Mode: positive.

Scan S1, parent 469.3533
397.311 999 C27H41O2+ (H8O4 lost)
415.321 800 C27H43O3+ (3 H2O lost)
379.301 728 C27H39O+ (H10O5 lost)
109.101 697 C8H13+
95.086 491 C7H11+
159.117 466 C12H15+
81.070 435 C6H9+
121.101 429 C9H13+
399.329 411
253.195 402 C19H25+
107.086 398 C8H11+
341.248 364
147.117 364 C11H15+
145.101 360 C11H13+
323.237 348
119.086 334 C9H11+
381.317 325
398.314 298
171.117 279 C13H15+
93.070 264 C7H9+
133.101 263 C10H13+
135.117 261 C10H15+
C27H49O6+; most likely C27H48O6 as [M+H]+. No structure assigned. Class: Steroids and steroid derivatives. Confidence 0.89. It comes off at 3.9 min.

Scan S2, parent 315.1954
297.184 999 C20H25O2+ (H2O lost)
269.190 523 C19H25O+ (CH2O2 lost)
315.195 405 C20H27O3+ (precursor)
251.179 343 C19H23+ (CH2O2 + H2O lost)
298.188 247
211.148 193 C16H19+
195.117 173 C15H15+
59.050 124 C3H7O+
270.193 119
157.101 96 C12H13+
161.096 82 C11H13O+
252.183 75
155.086 68 C12H11+
175.112 59 C12H15O+
209.133 57 C16H17+
131.086 54 C10H11+
95.086 51 C7H11+
145.101 51 C11H13+
171.117 41 C13H15+
183.117 40 C14H15+
Composition C20H27O3+; not identified further. Class: Prenol lipids. Confidence 1.00. It comes off at 3.9 min.

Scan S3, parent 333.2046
269.190 999 C19H25O+ (CH2O2 + H2O lost)
314.183 775
315.195 622 C20H27O3+ (H2O lost)
204.110 518
333.204 397 C20H29O4+ (precursor)
251.179 393 C19H23+ (CH6O4 lost)
160.084 311
270.193 284
297.185 283 C20H25O2+ (2 H2O lost)
203.107 282 C13H15O2+
159.081 252 C11H11O+
268.178 248
286.151 205
316.199 165
195.117 136
287.200 128 C19H27O2+ (CH2O2 lost)
95.086 111 C7H11+
81.070 111 C6H9+
299.164 108 C19H23O3+ (CH6O lost)
145.065 97 C10H9O+
240.146 96
252.183 93
C20H29O4+; most likely C20H28O4 as [M+H]+. No structure assigned. Confidence 0.96. It comes off at 4.0 min.
Structure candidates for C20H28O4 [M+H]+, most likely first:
- C=C1C(=O)C23CCC4C(C)(C(=O)O)CCCC4(C)C2CCC1(O)C3 0.10
- C=C1C(=O)C23CCC4C(C)(C(=O)O)CCCC4(C)C2C(O)CC1C3 0.04
- 9-Hydroxy-15-oxokaur-16-en-19-oic acid, C=C1C(=O)C23CCC4C(C)(C(=O)O)CCCC4(C)C2(O)CCC1C3 0.03
- something else 0.83

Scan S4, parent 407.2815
353.248 999 C24H33O2+ (3 H2O lost)
325.253 695 C23H33O+ (CH6O4 lost)
371.259 599 C24H35O3+ (2 H2O lost)
189.113 399 C9H17O4+
389.269 346 C24H37O4+ (H2O lost)
307.242 330 C23H31+
354.251 320
335.237 291 C24H31O+ (H8O4 lost)
145.101 278 C11H13+
243.138 265
173.117 264 C9H17O3+
95.086 228 C7H11+
213.164 224 C16H21+
109.101 217 C8H13+
147.117 213 C11H15+
107.086 205 C8H11+
159.117 197 C12H15+
125.096 195 C8H13O+
81.070 192 C6H9+
326.256 183
155.107 178 C9H15O2+
119.086 176 C9H11+
C24H39O5+; most likely C24H38O5 as [M+H]+. No structure assigned. Class: Steroids and steroid derivatives. Confidence 0.97. It comes off at 4.0 min.
Structure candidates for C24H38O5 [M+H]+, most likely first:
- 3-alpha-7-beta-12-keto, CC(CCC(=O)O)C1CCC2C3C(O)CC4CC(O)CCC4(C)C3CC(=O)C12C 0.14
- CC(CCC(=O)O)C1CCC2C3CCC4CC(O)CCC4(C)C3C(O)C(=O)C12C 0.11
- 3alpha,9alpha-Dihydroxy-11-oxo-5beta-cholan-24-oic Acid, CC(CCC(=O)O)C1CCC2C3CCC4CC(O)CCC4(C)C3(O)C(=O)CC12C 0.05
- CC(CCC(=O)O)C1CC(=O)C2C3CCC4CC(O)CCC4(C)C3CC(O)C12C 0.03
- something else 0.67

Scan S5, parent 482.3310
75.027 999 C3H7S+
92.053 267 C3H10NS+
429.301 115 C24H45O4S+ (C3H3N lost)
446.309 104 C27H44NO2S+ (2 H2O lost)
411.289 87
428.298 83 C27H42NOS+ (3 H2O lost)
337.252 74 C24H33O+
147.117 55 C11H15+
159.117 54 C12H15+
95.086 53 C7H11+
81.070 53 C6H9+
161.133 53 C12H17+
109.101 48 C8H13+
319.242 46 C24H31+
107.086 44 C8H11+
175.112 42 C12H15O+
447.307 41
174.095 40 C8H16NOS+
C27H48NO4S+; most likely C27H47NO4S as [M+H]+. No structure assigned. Class: Steroids and steroid derivatives. Confidence 0.94. It comes off at 4.0 min.
Structure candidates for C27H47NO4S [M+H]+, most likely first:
- CSCCNC(=O)CCC(C)C1CCC2C3C(O)CC4CC(O)CCC4(C)C3CC(O)C12C 0.45
- CSCCNC(=O)CCC(C)C1CCC2C3C(O)C(O)C4CC(O)CCC4(C)C3CCC12C 0.14
- CSCCNC(=O)CCC(C)C1C(O)CC2C3C(O)CC4CC(O)CCC4(C)C3CCC21C (in silico) 0.03
- something else 0.38

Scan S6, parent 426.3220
355.264 999 C24H35O2+ (H9NO3 lost)
373.274 441 C24H37O3+ (2 H2O + NH3 lost)
356.267 294
374.278 125
159.117 104 C12H15+
337.253 82 C24H33O+ (H11NO4 lost)
107.086 73 C8H11+
213.164 66 C16H21+
147.117 62 C11H15+
145.101 60 C11H13+
81.070 60 C6H9+
105.070 58 C8H9+
95.086 57 C7H11+
199.148 53 C15H19+
161.133 53 C12H17+
133.101 51 C10H13+
121.101 50 C9H13+
119.086 48 C9H11+
135.117 46 C10H15+
109.101 45
173.133 41 C13H17+
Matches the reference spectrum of cholic acid. Formula C24H40O5, ion [M+NH4]+, structure CC(CCC(=O)O)C1CCC2C3C(O)CC4CC(O)CCC4(C)C3CC(O)C12C. A positional isomer or stereoisomer could give the same spectrum. Compound class: Lipids and lipid-like molecules / Steroids and steroid derivatives. It comes off at 4.1 min.

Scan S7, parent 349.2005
349.201 999 C20H29O5+ (precursor)
285.185 916 C19H25O2+ (CH2O2 + H2O lost)
303.195 755 C19H27O3+ (CH2O2 lost)
267.174 573 C19H23O+ (CH6O4 lost)
331.191 569 C20H27O4+ (H2O lost)
149.096 469 C10H13O+
215.144 408 C15H19O+
243.175 405 C17H23O+
313.216 392
257.190 392 C18H25O+ (C2H4O4 lost)
269.190 338 C19H25O+ (CH4O4 lost)
109.101 295 C8H13+
313.180 290 C20H25O3+ (2 H2O lost)
173.117 259 C9H17O3+
286.188 223
145.101 220 C11H13+
251.180 206 C19H23+ (CH6O5 lost)
81.070 198 C6H9+
304.199 191
315.196 186
133.101 178 C10H13+
239.180 177 C18H23+
Composition C20H29O5+; not identified further. Confidence 1.00. It comes off at 4.1 min.

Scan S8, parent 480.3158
480.315 999 C27H46NO4S+ (precursor)
75.027 796 C3H7S+
307.242 538
95.086 448 C7H11+
335.237 438 C24H31O+
325.252 424 C23H33O+
109.101 398 C8H13+
353.248 317 C24H33O2+
147.117 316 C11H15+
107.086 280 C8H11+
159.117 267 C12H15+
81.070 256 C6H9+
121.101 246 C9H13+
157.101 244 C12H13+
119.086 233 C9H11+
133.101 233 C10H13+
145.101 231 C11H13+
149.096 220 C10H13O+
93.070 201 C7H9+
427.281 198
211.148 195 C16H19+
135.117 190 C10H15+
C27H46NO4S+; most likely C27H45NO4S as [M+H]+. No structure assigned. Class: Steroids and steroid derivatives. Confidence 0.94. It comes off at 4.1 min.
Structure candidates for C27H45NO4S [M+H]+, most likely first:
- CSCCNC(=O)C=CC(C)C1CCC2C3C(O)C(O)C4CC(O)CCC4(C)C3CCC12C (in silico) 0.11
- CSCCNC(=O)CC=C(C)C1CCC2C3C(O)CC4CC(O)CCC4(C)C3CC(O)C12C (in silico) 0.04
- something else 0.85

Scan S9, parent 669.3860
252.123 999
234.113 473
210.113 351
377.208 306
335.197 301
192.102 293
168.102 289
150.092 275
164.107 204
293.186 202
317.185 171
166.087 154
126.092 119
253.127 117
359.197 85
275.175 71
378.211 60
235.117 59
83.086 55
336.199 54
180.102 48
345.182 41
Not annotated. It comes off at 4.1 min.

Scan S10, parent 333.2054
333.206 999 C20H29O4+ (precursor)
287.200 938 C19H27O2+ (CH2O2 lost)
269.190 704 C19H25O+ (CH2O2 + H2O lost)
251.180 571 C19H23+ (CH6O4 lost)
315.196 412 C20H27O3+ (H2O lost)
241.195 323 C18H25+ (C2H4O4 lost)
133.101 256 C10H13+
213.128 246
121.101 227 C9H13+
288.204 211
107.086 209 C8H11+
270.193 200
209.133 198
268.178 185
95.086 184
297.185 170 C20H25O2+ (2 H2O lost)
119.086 170 C9H11+
159.117 169 C12H15+
147.081 162
109.101 161 C8H13+
211.148 160 C16H19+
252.183 157
Level 3: related to the [M+H]+ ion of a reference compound, C=CC1(C)CC(O)C2(CCC3C(C)(C(=O)O)CCCC3(C)C2=O)C1, with -H2 (-2.0157 Da). Likely C20H28O4, observed as [M+H]+. Treat the relationship as a lead only. It comes off at 4.2 min.

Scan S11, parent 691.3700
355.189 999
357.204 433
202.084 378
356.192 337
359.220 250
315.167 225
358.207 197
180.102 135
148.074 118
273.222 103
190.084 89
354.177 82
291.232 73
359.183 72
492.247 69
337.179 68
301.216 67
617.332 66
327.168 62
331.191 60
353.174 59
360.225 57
Not annotated. It comes off at 4.3 min.

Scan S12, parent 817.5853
355.264 999 C24H35O2+
373.274 411 C24H37O3+
356.267 226
374.278 91
337.253 67 C24H33O+
213.164 60 C16H21+
245.154 48 C16H21O2+
319.242 48 C24H31+
Composition C48H81O10+; not identified further. Class: Steroids and steroid derivatives. Confidence 1.00. It comes off at 4.3 min.
Structure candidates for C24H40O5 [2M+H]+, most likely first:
- cholic acid, CC(CCC(=O)O)C1CCC2C3C(O)CC4CC(O)CCC4(C)C3CC(O)C12C 0.30
- something else 0.70

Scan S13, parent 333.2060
315.196 999 C20H27O3+ (H2O lost)
269.190 843 C19H25O+ (CH2O2 + H2O lost)
333.206 523 C20H29O4+ (precursor)
287.200 434 C19H27O2+ (CH2O2 lost)
251.180 238 C19H23+ (CH6O4 lost)
316.199 229
121.101 190 C9H13+
147.081 188 C10H11O+
107.086 186 C8H11+
297.185 181 C20H25O2+ (2 H2O lost)
270.194 180
149.096 175 C10H13O+
95.086 165 C7H11+
109.101 161 C8H13+
241.195 152 C18H25+ (C2H4O4 lost)
145.101 138 C11H13+
147.117 131 C11H15+
209.133 119
81.070 116 C6H9+
213.128 113 C15H17O+
133.101 113 C10H13+
187.112 111 C13H15O+
Composition C20H29O4+; not identified further. Class: Prenol lipids. Confidence 1.00. It comes off at 4.3 min.

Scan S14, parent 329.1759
329.175 999 C20H25O4+ (precursor)
283.169 433 C19H23O2+ (CH2O2 lost)
201.091 119 C13H13O2+
284.173 100
161.060 72 C10H9O2+
109.101 68 C8H13+
227.108 48 C15H15O2+
95.086 48 C7H11+
213.091 42 C14H13O2+
265.159 40 C19H21O+ (CH2O2 + H2O lost)
163.076 39 C10H11O2+
230.130 37
121.029 37 C7H5O2+
133.101 34 C10H13+
81.070 33 C6H9+
311.164 31 C20H23O3+ (H2O lost)
107.086 30 C8H11+
255.174 28 C18H23O+ (C2H2O3 lost)
237.164 26 C18H21+ (C2H4O4 lost)
187.076 25 C12H11O2+
121.102 23 C9H13+
119.086 23 C9H11+
Composition C20H25O4+; not identified further. Confidence 1.00. It comes off at 4.3 min.

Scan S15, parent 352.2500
289.216 999 C19H29O2+ (CH5NO2 lost)
271.205 485 C19H27O+ (CH7NO3 lost)
289.180 262 C18H25O3+ (C2H9NO lost)
335.223 251 C20H31O4+ (NH3 lost)
290.220 231
253.195 180 C19H25+ (CH9NO4 lost)
287.200 174 C19H27O2+ (CH7NO2 lost)
317.210 168 C20H29O3+ (H2O + NH3 lost)
135.117 160 C10H15+
147.117 148 C11H15+
95.086 145 C7H11+
299.200 136 C20H27O2+ (2 H2O + NH3 lost)
107.086 136 C8H11+
145.101 134 C11H13+
193.123 120 C12H17O2+
109.101 112 C8H13+
81.070 109 C6H9+
229.195 104 C17H25+
133.101 103 C10H13+
335.185 100
159.117 99 C12H15+
167.107 99 C10H15O2+
C20H34NO4+; most likely C20H30O4 as [M+NH4]+. No structure assigned. Confidence 0.96. It comes off at 4.4 min.

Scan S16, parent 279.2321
81.070 999 C6H9+
149.024 942
95.086 852 C7H11+
67.055 650 C5H7+
149.096 502 C10H13O+
109.101 476 C8H13+
189.091 357
279.233 278 C18H31O2+ (precursor)
123.117 255 C9H15+
245.153 247
93.070 229 C7H9+
57.070 214 C4H9+
121.101 201 C9H13+
56.965 198
225.133 195
107.086 177 C8H11+
135.117 166 C10H15+
69.070 160 C5H9+
97.992 150
161.132 146 C12H17+
133.101 139 C10H13+
137.133 135 C10H17+
Composition C18H31O2+; not identified further. Class: Fatty Acyls. Confidence 1.00. It comes off at 4.4 min.

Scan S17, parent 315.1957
315.196 999 C20H27O3+ (precursor)
161.096 187 C11H13O+
269.190 161 C19H25O+ (CH2O2 lost)
147.081 133 C10H11O+
187.112 75 C13H15O+
251.180 62 C19H23+ (CH2O2 + H2O lost)
213.128 58 C15H17O+
297.185 36 C20H25O2+ (H2O lost)
270.193 35
95.086 34 C7H11+
149.096 34 C10H13O+
121.101 32 C9H13+
209.133 28 C16H17+
241.196 27 C18H25+ (C2H2O3 lost)
107.086 26 C8H11+
147.117 24 C11H15+
171.117 24 C13H15+
81.070 24 C6H9+
135.081 23
227.142 21 C16H19O+ (C4H8O2 lost)
109.101 21 C8H13+
159.117 19 C12H15+
Level 3: related to the [M+H-H2O]+ ion of 7-hydroxy-1,4a-dimethyl-9-oxo-7-propan-2-yl-2,3,4,4b,5,6,10,10a-octahydrophenanthrene-1-carboxylic acid, CC(C)C1(O)C=C2C(=O)CC3C(C)(C(=O)O)CCCC3(C)C2CC1, with -H2 (-2.0157 Da). That gives C20H27O3+. The link is tentative. Possibly an in-source product of S13. It comes off at 4.4 min.

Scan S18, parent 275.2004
275.200 999 C18H27O2+ (precursor)
95.086 256 C7H11+
133.101 242 C10H13+
135.117 238 C10H15+
161.133 181 C12H17+
147.117 178 C11H15+
121.101 170 C9H13+
257.190 159 C18H25O+ (H2O lost)
107.086 152 C8H11+
81.070 143 C6H9+
175.148 132 C13H19+
93.070 131 C7H9+
239.180 130 C18H23+ (2 H2O lost)
119.086 125 C9H11+
179.107 118 C11H15O2+ (C7H12 lost)
215.180 116 C16H23+ (C2H4O2 lost)
105.070 104 C8H9+
109.101 96 C8H13+
101.060 76 C5H9O2+
193.122 73 C12H17O2+ (C6H10 lost)
145.101 68 C11H13+
159.117 64 C12H15+
Composition C18H27O2+; not identified further. Confidence 1.00. It comes off at 4.5 min.

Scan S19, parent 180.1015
180.102 999 C10H14NO2+ (precursor)
138.091 132 C8H12NO+ (C2H2O lost)
120.081 85 C8H10N+ (C2H4O2 lost)
121.089 53 C8H11N+•
162.092 42 C10H12NO+ (H2O lost)
121.101 41 C9H13+ (CHNO2 lost)
136.112 31 C9H14N+ (CO2 lost)
56.965 21
134.097 16 C9H12N+ (CH2O2 lost)
110.097 16 C7H12N+ (C3H2O2 lost)
97.991 13
163.112 10
139.095 10
93.070 8 C7H9+ (C3H5NO2 lost)
119.086 6 C9H11+ (CH3NO2 lost)
Composition C10H14NO2+; not identified further. Confidence 0.99. It comes off at 4.5 min.

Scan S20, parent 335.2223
271.206 999 C19H27O+ (CH2O2 + H2O lost)
163.112 836 C11H15O+
145.101 623 C11H13+
147.117 587 C11H15+
253.195 508 C19H25+ (CH6O4 lost)
317.211 502 C20H29O3+ (H2O lost)
289.216 489 C19H29O2+ (CH2O2 lost)
121.101 460 C9H13+
181.122 457 C11H17O2+
109.101 338 C8H13+
299.200 334 C20H27O2+ (2 H2O lost)
243.211 321 C18H27+ (C2H4O4 lost)
149.133 306 C11H17+
335.221 263 C20H31O4+ (precursor)
107.086 252 C8H11+
123.117 244 C9H15+
272.209 243
317.248 231
135.117 214 C10H15+
119.086 204 C9H11+
95.086 201 C7H11+
161.133 199 C12H17+
C20H31O4+; most likely C20H30O4 as [M+H]+. No structure assigned. Confidence 0.95. It comes off at 4.5 min.
Structure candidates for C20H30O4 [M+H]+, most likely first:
- C=CC1(C)CC(O)C2(CCC3C(C)(C(=O)O)CCCC3(C)C2=O)C1 0.13
- CC1(C(=O)O)CCCC2(C)C3CCC4CC3(CCC12)CC4C(=O)O 0.06
- CC(C)C1=CC23CCC4C(C)(C(=O)O)CCCC4(C)C2CC1OO3 0.05
- CC1C(=O)C23CCC4C(C)(C(=O)O)CCCC4(C)C2(O)CCC1C3 0.04
- Agathic acid, C=C1CCC2C(C)(C(=O)O)CCCC2(C)C1CCC(C)=CC(=O)O 0.03
- something else 0.69

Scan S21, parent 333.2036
333.206 999 C20H29O4+ (precursor)
287.200 947 C19H27O2+ (CH2O2 lost)
315.195 700 C20H27O3+ (H2O lost)
269.190 573 C19H25O+ (CH2O2 + H2O lost)
165.091 484 C10H13O2+
297.185 314 C20H25O2+ (2 H2O lost)
109.101 295 C8H13+
288.203 232
121.101 217 C9H13+
203.107 206 C13H15O2+
241.196 205 C18H25+ (C2H4O4 lost)
95.086 193 C7H11+
149.096 187 C10H13O+
135.117 184 C10H15+
149.133 182 C11H17+
133.101 172 C10H13+
107.086 165 C8H11+
286.188 161
163.112 160 C11H15O+
316.199 158
147.117 144 C11H15+
251.180 129 C19H23+ (CH6O4 lost)
C20H29O4+; most likely C20H28O4 as [M+H]+. No structure assigned. Confidence 0.91. It comes off at 4.5 min.
Structure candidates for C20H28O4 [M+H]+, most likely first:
- pinusolidic acid, C=C1CCC2C(C)(C(=O)O)CCCC2(C)C1CCC1=CCOC1=O 0.35
- something else 0.65

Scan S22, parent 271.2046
253.195 999 C19H25+ (H2O lost)
271.206 959 C19H27O+ (precursor)
189.128 636 C13H17O+ (C6H10 lost)
238.172 598 C18H22+•
199.148 555 C15H19+ (C4H8O lost)
149.096 509 C10H13O+
197.133 480 C15H17+ (C4H10O lost)
109.101 402 C8H13+
143.086 320 C11H11+
171.117 319 C13H15+
173.133 276 C13H17+ (C6H10O lost)
157.101 267 C12H13+
95.086 265 C7H11+
159.117 260 C12H15+
185.133 257 C14H17+ (C5H10O lost)
147.117 256 C11H15+
175.112 247 C12H15O+ (C7H12 lost)
131.086 246 C10H11+
254.199 234
169.101 228 C13H13+
211.148 218 C16H19+ (C3H8O lost)
201.128 197 C14H17O+ (C5H10 lost)
Composition C19H27O+; not identified further. Confidence 1.00. It comes off at 4.6 min.

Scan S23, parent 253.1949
253.195 999 C19H25+ (precursor)
211.148 306 C16H19+ (C3H6 lost)
173.133 228 C13H17+ (C6H8 lost)
155.086 222 C12H11+ (C7H14 lost)
159.117 209 C12H15+ (C7H10 lost)
197.133 209 C15H17+ (C4H8 lost)
183.117 109 C14H15+ (C5H10 lost)
169.101 90 C13H13+ (C6H12 lost)
141.070 75 C11H9+
95.086 69 C7H11+
117.070 61 C9H9+
212.152 50
81.070 47 C6H9+
210.140 47 C16H18+•
131.086 40 C10H11+
198.136 37
171.117 37 C13H15+ (C6H10 lost)
129.070 34 C10H9+
133.101 32 C10H13+
156.089 29
174.136 29
160.120 29
Composition C19H25+; not identified further. Confidence 1.00. It comes off at 4.7 min.

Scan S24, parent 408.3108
309.257 999 C23H33+ (CH9NO4 lost)
373.274 780 C24H37O3+ (H2O + NH3 lost)
355.264 774 C24H35O2+ (2 H2O + NH3 lost)
145.101 365 C11H13+
310.261 292
337.252 267 C24H33O+ (H9NO3 lost)
374.277 236
356.267 226
391.284 222 C24H39O4+ (NH3 lost)
149.133 148 C11H17+
215.180 116 C16H23+
199.148 81 C15H19+
338.256 78
319.242 78
201.164 75 C15H21+
213.164 74 C16H21+
147.117 74 C11H15+
392.288 70
107.086 61 C8H11+
109.101 59 C8H13+
245.154 57
159.117 54 C12H15+
Level 3: C24H38O4 | [M+NH4]+ | 12-Ketolithocholic acid or isomer | CC(CCC(=O)O)C1CCC2C3CCC4CC(O)CCC4(C)C3CC(=O)C12C. Belongs to Lipids and lipid-like molecules / Steroids and steroid derivatives. It comes off at 4.7 min.

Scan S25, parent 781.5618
309.257 999 C23H33+
373.274 873 C24H37O3+
355.264 765 C24H35O2+
145.101 324 C11H13+
391.285 280 C24H39O4+
337.252 254 C24H33O+
374.277 215
310.261 203
356.267 159
149.133 127 C11H17+
215.180 96 C16H23+
201.164 70 C15H21+
319.242 67 C24H31+
392.288 61
338.256 61
199.148 59 C15H19+
147.117 57 C11H15+
245.154 55 C16H21O2+
213.164 54 C16H21+
109.101 50 C8H13+
107.086 44 C8H11+
161.133 43 C12H17+
Composition C48H77O8+; not identified further. Class: Steroids and steroid derivatives. Confidence 1.00. It comes off at 4.7 min.

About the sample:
Organism: Rattus norvegicus
Instrument: Q Exactive
Material: feces
Project: ONR RatStudy
